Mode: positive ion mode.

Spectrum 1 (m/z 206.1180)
strong (>30%): 115.075 [C6H11O2+] 97.065 [C6H9O+]
medium (5-30%): 206.118 [precursor]
weak (<5%): 87.081 190.086 191.094 189.112
The ion is C12H16NO2+. RT 182 s.

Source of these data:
Source given for the study: environmental samples
Acquired on: Q Exactive
Preparation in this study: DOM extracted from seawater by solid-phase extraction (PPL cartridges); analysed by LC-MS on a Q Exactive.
Run details: method: Q Exactive LC-MS; material: coral reef seawater dissolved organic matter; extract: solid-phase extraction (PPL); setting: coral reef
Dataset: DOM - Curacao Coral Reef
Repository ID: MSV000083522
